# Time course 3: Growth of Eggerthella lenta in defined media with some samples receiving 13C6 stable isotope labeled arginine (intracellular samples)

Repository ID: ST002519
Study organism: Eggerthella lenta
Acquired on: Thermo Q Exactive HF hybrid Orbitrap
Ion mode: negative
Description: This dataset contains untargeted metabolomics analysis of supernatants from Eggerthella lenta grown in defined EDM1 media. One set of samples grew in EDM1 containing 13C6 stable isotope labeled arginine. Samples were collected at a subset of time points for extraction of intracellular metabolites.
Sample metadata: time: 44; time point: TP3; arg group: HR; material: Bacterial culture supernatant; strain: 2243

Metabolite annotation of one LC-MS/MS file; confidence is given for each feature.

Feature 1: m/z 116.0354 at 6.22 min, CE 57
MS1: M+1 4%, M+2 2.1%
[73.0296   100% [C3H5O2- (loss of HNCO)]; 99.9259   54%; 98.0249   50% [C4H4NO2- (loss of H2O)]; 72.0453   29% [C3H6NO- (loss of CO2)]; 116.0352   26% [C4H6NO3- (precursor)]; 99.0088   13% [C4H3O3- (loss of NH3)]; 89.0146   13%; 70.0297   5% [C3H4NO- (loss of CH2O2)]]
Call: Ion formula C4H6NO3-; adduct and structure open. Estimated probability 1.00.

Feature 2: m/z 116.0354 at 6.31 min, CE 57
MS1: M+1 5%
[73.0295   100% [C3H5O2- (loss of HNCO)]; 99.9260   74%; 98.0246   52% [C4H4NO2- (loss of H2O)]; 72.0456   30% [C3H6NO- (loss of CO2)]; 116.0351   22% [C4H6NO3- (precursor)]; 89.0145   12%; 99.0091   9% [C4H3O3- (loss of NH3)]; 70.0300   8% [C3H4NO- (loss of CH2O2)]]
Call: Ion formula C4H6NO3-; adduct and structure open. Estimated probability 1.00.

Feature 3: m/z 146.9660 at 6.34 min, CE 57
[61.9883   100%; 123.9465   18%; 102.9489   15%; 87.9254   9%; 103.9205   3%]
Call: No annotation.

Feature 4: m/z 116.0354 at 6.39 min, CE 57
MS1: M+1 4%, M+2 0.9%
[73.0295   100% [C3H5O2- (loss of HNCO)]; 99.9258   60%; 98.0248   54% [C4H4NO2- (loss of H2O)]; 72.0456   31% [C3H6NO- (loss of CO2)]; 116.0352   24% [C4H6NO3- (precursor)]; 99.0087   14% [C4H3O3- (loss of NH3)]; 89.0146   14%; 70.0299   6% [C3H4NO- (loss of CH2O2)]; 88.0405   5% [C3H6NO2- (loss of CO)]; 104.9000   4%]
Call: Ion formula C4H6NO3-; adduct and structure open. Estimated probability 1.00.

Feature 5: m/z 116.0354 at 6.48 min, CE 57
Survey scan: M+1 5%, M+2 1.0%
[73.0295   100% [C3H5O2- (loss of HNCO)]; 99.9258   73%; 98.0248   58% [C4H4NO2- (loss of H2O)]; 72.0456   33% [C3H6NO- (loss of CO2)]; 116.0353   21% [C4H6NO3- (precursor)]; 89.0146   19%; 99.0090   11% [C4H3O3- (loss of NH3)]; 88.0405   10% [C3H6NO2- (loss of CO)]; 70.0299   8% [C3H4NO- (loss of CH2O2)]; 82.8957   4%]
Call: Ion formula C4H6NO3-; adduct and structure open. Estimated probability 1.00.

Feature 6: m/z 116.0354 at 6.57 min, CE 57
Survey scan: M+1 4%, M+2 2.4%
[73.0295   100% [C3H5O2- (loss of HNCO)]; 99.9259   66%; 98.0248   54% [C4H4NO2- (loss of H2O)]; 72.0455   33% [C3H6NO- (loss of CO2)]; 116.0352   26% [C4H6NO3- (precursor)]; 99.0090   18% [C4H3O3- (loss of NH3)]; 89.0143   10%; 88.0403   9% [C3H6NO2- (loss of CO)]; 70.0297   4% [C3H4NO- (loss of CH2O2)]]
Call: Ion formula C4H6NO3-; adduct and structure open. Estimated probability 1.00.

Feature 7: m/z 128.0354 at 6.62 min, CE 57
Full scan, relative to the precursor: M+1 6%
[128.0353   100% [C5H6NO3- (precursor)]; 82.0302   5% [C4H4NO- (loss of CH2O2)]; 59.9872   4%; 65.0115   3%]
Call: Ion formula C5H6NO3-; adduct and structure open. Estimated probability 0.92.

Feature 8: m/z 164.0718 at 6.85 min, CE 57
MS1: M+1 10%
[147.0451   100% [C9H7O2- (loss of NH3)]; 164.0718   75% [C9H10NO2- (precursor)]; 72.0091   37% [C2H2NO2- (loss of C7H8)]; 148.0485   5%]
Call: Phenylalanine, NC(Cc1ccccc1)C(=O)O; C9H11NO2, [M-H]-. No standard was run. Estimated probability 0.97.
Structure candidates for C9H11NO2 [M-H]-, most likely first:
0.97 Phenylalanine, NC(Cc1ccccc1)C(=O)O
0.03 something else

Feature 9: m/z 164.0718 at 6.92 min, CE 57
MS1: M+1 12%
[147.0451   100% [C9H7O2- (loss of NH3)]; 164.0719   77% [C9H10NO2- (precursor)]; 72.0092   32% [C2H2NO2- (loss of C7H8)]; 148.0485   7%; 120.0451   6% [C7H6NO- (loss of C2H4O)]]
Call: Phenylalanine, NC(Cc1ccccc1)C(=O)O; C9H11NO2, [M-H]-. No standard was run. Likely class: Carboxylic acids and derivatives. Estimated probability 0.97.
Structure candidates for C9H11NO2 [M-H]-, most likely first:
0.97 Phenylalanine, NC(Cc1ccccc1)C(=O)O
0.03 something else

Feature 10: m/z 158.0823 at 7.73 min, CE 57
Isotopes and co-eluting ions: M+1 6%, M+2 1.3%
[158.0822   100% [C7H12NO3- (precursor)]; 114.0921   14% [C6H12NO- (loss of CO2)]; 99.9257   10%; 74.0247   6% [C2H4NO2- (loss of C5H8O)]; 104.8980   5%]
Call: C7H12NO3-; most likely C7H13NO3 as [M-H]-. No structure assigned. Estimated probability 0.96.
Structure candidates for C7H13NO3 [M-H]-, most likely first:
0.10 2-methylbutyrylglycine, CCC(C)C(=O)NCC(=O)O
0.10 Gly-C5:0, CCCCC(=O)NCC(=O)O
0.09 Isovalerylglycine, CC(C)CC(=O)NCC(=O)O
0.71 something else

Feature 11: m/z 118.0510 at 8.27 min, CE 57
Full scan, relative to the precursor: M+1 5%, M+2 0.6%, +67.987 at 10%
[74.0247   100% [C2H4NO2- glycinate]; 72.0091   58% [C2H2NO2- (loss of C2H6O)]; 118.0509   22% [C4H8NO3- (precursor)]; 100.9258   20%]
Call: threonine, CC(O)C(N)C(=O)O; C4H9NO3, [M-H]-. No standard was run. Estimated probability 0.93.
Structure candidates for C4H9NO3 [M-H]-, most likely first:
0.93 threonine, CC(O)C(N)C(=O)O
0.07 something else

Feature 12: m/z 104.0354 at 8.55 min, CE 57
[74.0247   100% [C2H4NO2- glycinate]; 72.0091   73% [C2H2NO2- (loss of CH4O)]; 104.0355   41% [C3H6NO3- (precursor)]; 99.9261   39%]
Call: SERINE, NC(CO)C(=O)O; C3H7NO3, [M-H]-. No standard was run. Likely class: Carboxylic acids and derivatives. Estimated probability 0.92.
Structure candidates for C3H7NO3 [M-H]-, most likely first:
0.92 SERINE, NC(CO)C(=O)O
0.08 something else

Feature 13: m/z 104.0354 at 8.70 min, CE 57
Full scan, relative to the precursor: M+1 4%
[74.0248   100% [C2H4NO2- glycinate]; 72.0091   72% [C2H2NO2- (loss of CH4O)]; 104.0353   45% [C3H6NO3- (precursor)]; 99.9256   10%]
Call: SERINE, NC(CO)C(=O)O; C3H7NO3, [M-H]-. No standard was run. Estimated probability 0.92.
Structure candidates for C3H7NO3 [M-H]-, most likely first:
0.92 SERINE, NC(CO)C(=O)O
0.08 something else

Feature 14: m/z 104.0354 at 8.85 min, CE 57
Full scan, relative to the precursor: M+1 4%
[74.0247   100% [C2H4NO2- glycinate]; 99.9259   84%; 72.0092   78% [C2H2NO2- (loss of CH4O)]; 104.0354   60% [C3H6NO3- (precursor)]]
Call: SERINE, NC(CO)C(=O)O; C3H7NO3, [M-H]-. No standard was run. Estimated probability 0.92.
Structure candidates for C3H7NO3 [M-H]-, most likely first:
0.92 SERINE, NC(CO)C(=O)O
0.08 something else

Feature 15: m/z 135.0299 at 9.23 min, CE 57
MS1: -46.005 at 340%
[75.0085   100% [C2H3O3- (loss of C2H4O2)]; 135.0298   39% [C4H7O5- (precursor)]; 99.9258   36%]
Call: Ion formula C4H7O5-; adduct and structure open. Estimated probability 1.00.

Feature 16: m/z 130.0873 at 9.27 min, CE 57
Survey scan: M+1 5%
[130.0873   100% [C6H12NO2- (precursor)]; 86.0610   13% [C4H8NO- (loss of C2H4O)]; 88.0405   8% [C3H6NO2- (loss of C3H6)]; 102.8704   8%; 104.9069   7%]
Call: Ion formula C6H12NO2-; adduct and structure open. Estimated probability 0.96.
Structure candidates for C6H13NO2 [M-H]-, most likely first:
0.14 2-hydroxy-N-propan-2-ylpropanamide, CC(C)NC(=O)C(C)O
0.86 something else

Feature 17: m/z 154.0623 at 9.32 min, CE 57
[154.0622   100% [C6H8N3O2- (precursor)]; 93.0459   60% [C5H5N2- (loss of CH3NO2)]; 137.0360   41% [C6H5N2O2- (loss of NH3)]; 110.0724   16% [C5H8N3- (loss of CO2)]; 67.0300   14% [C3H3N2- (loss of C3H5NO2)]; 81.0460   10% [C4H5N2- (loss of C2H3NO2)]; 72.0089   9% [C2H2NO2- (loss of C4H6N2)]; 108.0567   8% [C5H6N3- (loss of CH2O2)]; 55.0594   6%]
Call: [M-H]- of histidine (C6H9N3O2); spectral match. NC(Cc1cnc[nH]1)C(=O)O A positional isomer or stereoisomer could give the same spectrum.

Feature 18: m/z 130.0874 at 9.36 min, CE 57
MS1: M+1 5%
[130.0874   100% [C6H12NO2- (precursor)]; 86.0609   13% [C4H8NO- (loss of C2H4O)]; 112.0404   9%; 88.0404   8% [C3H6NO2- (loss of C3H6)]; 107.8788   5%]
Call: C6H12NO2-; most likely C6H13NO2 as [M-H]-. No structure assigned. Estimated probability 0.96.
Structure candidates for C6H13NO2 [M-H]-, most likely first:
0.14 Leucine, CC(C)CC(N)C(=O)O
0.86 something else

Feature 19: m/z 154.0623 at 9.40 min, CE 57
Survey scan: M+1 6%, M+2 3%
[154.0622   100% [C6H8N3O2- (precursor)]; 93.0459   54% [C5H5N2- (loss of CH3NO2)]; 137.0357   36% [C6H5N2O2- (loss of NH3)]; 110.0724   17% [C5H8N3- (loss of CO2)]; 81.0459   8% [C4H5N2- (loss of C2H3NO2)]; 67.0301   8% [C3H3N2- (loss of C3H5NO2)]; 72.0091   7% [C2H2NO2- (loss of C4H6N2)]; 108.0570   6% [C5H6N3- (loss of CH2O2)]; 80.0381   5% [C4H4N2-•]; 136.0517   5% [C6H6N3O- (loss of H2O)]; 109.0409   4% [C5H5N2O- (loss of CH3NO)]; 118.0409   3% [C6H4N3- (loss of 2 H2O)]; 66.0350   3% [C4H4N- (loss of C2H4N2O2)]; 78.9591   2%; 112.0280   2%; 82.0177   1%]
Call: C6H9N3O2, seen as [M-H]-. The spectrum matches histidine, NC(Cc1cnc[nH]1)C(=O)O (MSI level 2).

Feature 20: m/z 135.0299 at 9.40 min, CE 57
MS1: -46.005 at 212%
[75.0087   100% [C2H3O3- (loss of C2H4O2)]; 99.9258   67%; 135.0299   51% [C4H7O5- (precursor)]; 57.9591   27%]
Call: Ion formula C4H7O5-; adduct and structure open. Estimated probability 1.00.
